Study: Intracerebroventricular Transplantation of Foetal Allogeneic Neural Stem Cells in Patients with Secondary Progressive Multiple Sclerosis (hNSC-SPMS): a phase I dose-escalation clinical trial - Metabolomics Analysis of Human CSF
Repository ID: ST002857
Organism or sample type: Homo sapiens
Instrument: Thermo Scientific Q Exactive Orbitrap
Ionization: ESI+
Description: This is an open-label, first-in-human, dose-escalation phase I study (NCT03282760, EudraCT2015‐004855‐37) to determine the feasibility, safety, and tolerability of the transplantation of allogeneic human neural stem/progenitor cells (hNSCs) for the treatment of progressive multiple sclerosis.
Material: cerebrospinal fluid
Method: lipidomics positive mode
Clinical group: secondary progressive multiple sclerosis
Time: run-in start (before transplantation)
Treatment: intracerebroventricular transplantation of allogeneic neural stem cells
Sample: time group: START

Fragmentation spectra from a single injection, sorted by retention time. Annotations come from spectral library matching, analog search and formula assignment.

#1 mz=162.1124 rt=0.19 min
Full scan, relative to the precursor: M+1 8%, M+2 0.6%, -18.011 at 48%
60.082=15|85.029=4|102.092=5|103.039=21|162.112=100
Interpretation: The ion is C7H16NO3+.
Fragment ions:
- 60.082 C3H10N+
- 85.029 C4H5O2+ (loss of C3H11NO)
- 102.092 C5H12NO+ (loss of C2H4O2)
- 103.039 C4H7O3+ (loss of C3H9N)
- 162.112 C7H16NO3+ precursor

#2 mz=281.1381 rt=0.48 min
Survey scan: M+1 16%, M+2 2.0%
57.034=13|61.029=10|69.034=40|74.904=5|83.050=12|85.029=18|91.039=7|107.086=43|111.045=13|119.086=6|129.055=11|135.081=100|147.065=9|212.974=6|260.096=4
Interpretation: The ion is C15H21O5+.
Structure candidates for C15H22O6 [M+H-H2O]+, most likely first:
- Cc1ccc(C2OC(CO)C(O)C(C(O)CO)O2)cc1C (0.27)
- Cc1ccc(C2OCC(O)C(C(O)C(O)CO)O2)cc1C (0.09)
- Cc1ccc(C2OCC(O)C(C(O)C(O)CO)O2)c(C)c1 (0.07)
- none of these (0.57)
Fragment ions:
- 57.034 C3H5O+
- 61.029 C2H5O2+
- 69.034 C4H5O+
- 83.050 C5H7O+
- 85.029 C4H5O2+
- 91.039 C3H7O3+
- 107.086 C8H11+
- 111.045 C6H7O2+
- 119.086 C9H11+
- 129.055 C6H9O3+
- 135.081 C9H11O+
- 147.065 C6H11O4+

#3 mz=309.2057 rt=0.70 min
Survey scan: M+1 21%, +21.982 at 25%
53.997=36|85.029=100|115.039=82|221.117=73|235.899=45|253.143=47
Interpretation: The ion is C18H29O4+.
Structure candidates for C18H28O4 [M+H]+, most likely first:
- 5-O-Methylembelin, CCCCCCCCCCCC1=C(O)C(=O)C=C(OC)C1=O (0.16)
- none of these (0.84)
Fragment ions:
- 85.029 C4H5O2+
- 115.039 C5H7O3+
- 221.117 C13H17O3+ (loss of C5H12O)

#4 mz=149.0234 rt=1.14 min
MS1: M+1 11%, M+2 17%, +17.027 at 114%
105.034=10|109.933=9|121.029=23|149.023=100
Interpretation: The ion is C8H5O3+.
Fragment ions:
- 105.034 C7H5O+ (loss of CO2)
- 121.029 C7H5O2+ (loss of CO)
- 149.023 C8H5O3+ precursor

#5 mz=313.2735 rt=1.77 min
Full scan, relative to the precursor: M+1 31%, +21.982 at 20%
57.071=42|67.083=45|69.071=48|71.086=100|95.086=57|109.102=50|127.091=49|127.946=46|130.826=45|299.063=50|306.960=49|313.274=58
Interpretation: The ion is C19H37O3+.
Fragment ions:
- 57.071 C4H9+
- 69.071 C5H9+
- 71.086 C5H11+
- 95.086 C7H11+
- 109.102 C8H13+
- 313.274 C19H37O3+ precursor

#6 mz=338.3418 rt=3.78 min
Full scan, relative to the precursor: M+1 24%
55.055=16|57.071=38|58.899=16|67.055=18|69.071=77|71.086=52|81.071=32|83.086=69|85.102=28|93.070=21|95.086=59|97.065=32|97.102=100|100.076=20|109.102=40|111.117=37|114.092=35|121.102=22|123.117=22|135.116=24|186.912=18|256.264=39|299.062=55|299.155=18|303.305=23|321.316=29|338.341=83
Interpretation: C22H43NO, [M+H]+: FA 22:1 amide or an isomer (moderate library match). Double-bond position and branching are not determined. Compound class: fatty acid amide.
Fragment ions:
- 55.055 C4H7+
- 57.071 C4H9+
- 69.071 C5H9+
- 71.086 C5H11+
- 81.071 C6H9+
- 83.086 C6H11+
- 93.070 C7H9+
- 95.086 C7H11+
- 97.102 C7H13+
- 100.076 C5H10NO+
- 109.102 C8H13+
- 111.117 C8H15+
- 114.092 C6H12NO+
- 121.102 C9H13+
- 256.264 C16H34NO+ (loss of C6H10)
- 303.305 C22H39+ (loss of H2O + NH3)
- 321.316 C22H41O+ (loss of NH3)
- 338.341 C22H44NO+ precursor

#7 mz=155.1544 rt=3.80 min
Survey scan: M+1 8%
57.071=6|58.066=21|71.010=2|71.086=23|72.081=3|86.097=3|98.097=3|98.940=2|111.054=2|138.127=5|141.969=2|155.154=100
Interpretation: Ion C9H19N2+, likely [M+H]+ of C9H18N2; structure open.
Fragment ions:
- 57.071 C4H9+ (loss of C5H10N2)
- 58.066 C3H8N+ (loss of C6H11N)
- 71.086 C5H11+ (loss of C4H8N2)
- 72.081 C4H10N+ (loss of C5H9N)
- 86.097 C5H12N+ (loss of C4H7N)
- 98.097 C6H12N+ (loss of C3H7N)
- 138.127 C9H16N+ (loss of NH3)
- 155.154 C9H19N2+ precursor

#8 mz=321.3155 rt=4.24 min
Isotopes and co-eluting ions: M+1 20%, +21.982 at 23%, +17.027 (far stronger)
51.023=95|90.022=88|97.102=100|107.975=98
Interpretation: The ion is C22H41O+. Another ion of the same compound would help confirm this.
Fragment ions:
- 51.023 C4H3+
- 97.102 C7H13+
